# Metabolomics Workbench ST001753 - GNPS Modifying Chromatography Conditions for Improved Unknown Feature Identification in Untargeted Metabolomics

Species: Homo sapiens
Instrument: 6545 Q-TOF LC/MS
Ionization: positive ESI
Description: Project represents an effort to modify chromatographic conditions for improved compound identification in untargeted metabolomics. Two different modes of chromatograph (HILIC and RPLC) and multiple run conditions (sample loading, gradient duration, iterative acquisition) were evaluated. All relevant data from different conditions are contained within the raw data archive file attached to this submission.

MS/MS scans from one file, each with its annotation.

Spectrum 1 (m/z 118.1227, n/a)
Dominant [> 50 %]	44.0500 [C2H6N+ (loss of C4H10O)], 72.0809 [C4H10N+ (loss of C2H6O)]
Major [15–50 %]	45.0335 [C2H5O+ (loss of C4H11N)], 58.0650 [C3H8N+ (loss of C3H8O)], 74.0963 [C4H12N+ (loss of C2H4O)], 100.1120 [C6H14N+ (loss of H2O)], 118.1216 [C6H16NO+ (precursor)]
Minor [4–15 %]	46.0647 [C2H8N+ (loss of C4H8O)], 59.0733
Call: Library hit: N,N-Diethylethanolamine; C6H15NO; [M+H]+; CCN(CC)CCO. No standard was run, so an isomer is possible. Compound class: Organonitrogen compounds.

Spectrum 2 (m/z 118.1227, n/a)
Dominant [> 50 %]	44.0498 [C2H6N+ (loss of C4H10O)], 72.0807 [C4H10N+ (loss of C2H6O)], 100.1118 [C6H14N+ (loss of H2O)]
Major [15–50 %]	45.0339 [C2H5O+ (loss of C4H11N)], 58.0653 [C3H8N+ (loss of C3H8O)], 59.0728, 74.0965 [C4H12N+ (loss of C2H4O)], 118.1229 [C6H16NO+ (precursor)]
Minor [4–15 %]	46.0653 [C2H8N+ (loss of C4H8O)], 76.9326
Call: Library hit: N,N-Diethylethanolamine; C6H15NO; [M+H]+; CCN(CC)CCO. A positional isomer or stereoisomer could give the same spectrum. (Organic nitrogen compounds / Organonitrogen compounds)

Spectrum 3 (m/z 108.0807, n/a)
Dominant [> 50 %]	108.0799 [C7H10N+ (precursor)]
Major [15–50 %]	67.0542 [C5H7+ (loss of C2H3N)]
Minor [4–15 %]	41.0386 [C3H5+ (loss of C4H5N)], 65.0381 [C5H5+ (loss of C2H5N)], 80.0489 [C5H6N+ (loss of C2H4)], 92.0492 [C6H6N+ (loss of CH4)]
Trace [≤ 4 %]	81.0560, 93.0543
Call: 2,6-Dimethylpyridine, C7H9N, [M+H]+, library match (level 2). SMILES Cc1cccc(C)n1. Compound class: Organoheterocyclic compounds / Pyridines and derivatives.

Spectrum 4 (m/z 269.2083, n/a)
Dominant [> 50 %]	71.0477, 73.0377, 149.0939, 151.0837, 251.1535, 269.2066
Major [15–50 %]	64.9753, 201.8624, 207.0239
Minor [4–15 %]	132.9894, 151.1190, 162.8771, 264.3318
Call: Unassigned.

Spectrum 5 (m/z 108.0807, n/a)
Dominant [> 50 %]	108.0799 [C7H10N+ (precursor)]
Minor [4–15 %]	41.0390 [C3H5+ (loss of C4H5N)], 65.0389 [C5H5+ (loss of C2H5N)], 67.0536 [C5H7+ (loss of C2H3N)], 79.0533 [C6H7+ (loss of CH3N)], 80.0487 [C5H6N+ (loss of C2H4)], 92.0490 [C6H6N+ (loss of CH4)], 93.0557
Trace [≤ 4 %]	53.0396, 57.9307, 66.0447, 81.0692, 106.0655
Call: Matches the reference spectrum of 2,6-Dimethylpyridine. Formula C7H9N, ion [M+H]+, structure Cc1cccc(C)n1. The spectrum does not separate it from 3,5-Dimethylpyridine (Cc1cncc(C)c1). Class: Organoheterocyclic compounds > Pyridines and derivatives.

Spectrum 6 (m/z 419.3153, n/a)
Dominant [> 50 %]	57.0704 [C4H9+], 71.0858 [C5H11+]
Major [15–50 %]	43.0539 [C3H7+], 85.1005 [C6H13+], 149.0222 [C8H5O3+]
Minor [4–15 %]	94.0735, 108.0430, 171.1336, 280.9389, 282.8986, 371.1852
Call: Neutral formula C26H42O4 ([M+H]+); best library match Bis(3,5,5-trimethylhexyl) phthalate, SMILES CC(CCOC(=O)c1ccccc1C(=O)OCCC(C)CC(C)(C)C)CC(C)(C)C. The spectrum does not separate it from Maxacalcitol (C=C1C(=CC=C2CCCC3(C)C2CCC3C(C)OCCC(C)(C)O)CC(O)CC1O).

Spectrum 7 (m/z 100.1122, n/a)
Dominant [> 50 %]	44.0499 [C2H6N+ (loss of C4H8)], 55.0545 [C4H7+ (loss of C2H7N)], 58.0297
Major [15–50 %]	41.0388 [C3H5+ (loss of C3H9N)], 69.0340, 71.9287, 72.0810 [C4H10N+ (loss of C2H4)], 72.9370, 100.1118 [C6H14N+ (precursor)]
Minor [4–15 %]	57.0576, 58.0635, 82.0656, 83.0862 [C6H11+ (loss of NH3)]
Call: Ion C6H14N+, likely [M+H]+ of C6H13N; structure open.
Ranked candidates for C6H13N [M+H]+: CC1CCCCN1 13% | Cyclohexylamine, NC1CCCCC1 6% | 2,5-dimethylpyrrolidine, CC1CCC(C)N1 3% | something else 78%

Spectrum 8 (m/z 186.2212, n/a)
Dominant [> 50 %]	130.1581 [C8H20N+ (loss of C4H8)], 186.2206 [C12H28N+ (precursor)]
Major [15–50 %]	57.0700 [C4H9+ (loss of C8H19N)], 74.0967 [C4H12N+ (loss of C8H16)]
Minor [4–15 %]	41.0383 [C3H5+ (loss of C9H23N)], 86.0954 [C5H12N+ (loss of C7H16)], 128.1428 [C8H18N+ (loss of C4H10)]
Trace [≤ 4 %]	72.0821, 99.0425
Call: Composition C12H28N+; not identified further. Likely class: Organonitrogen compounds.
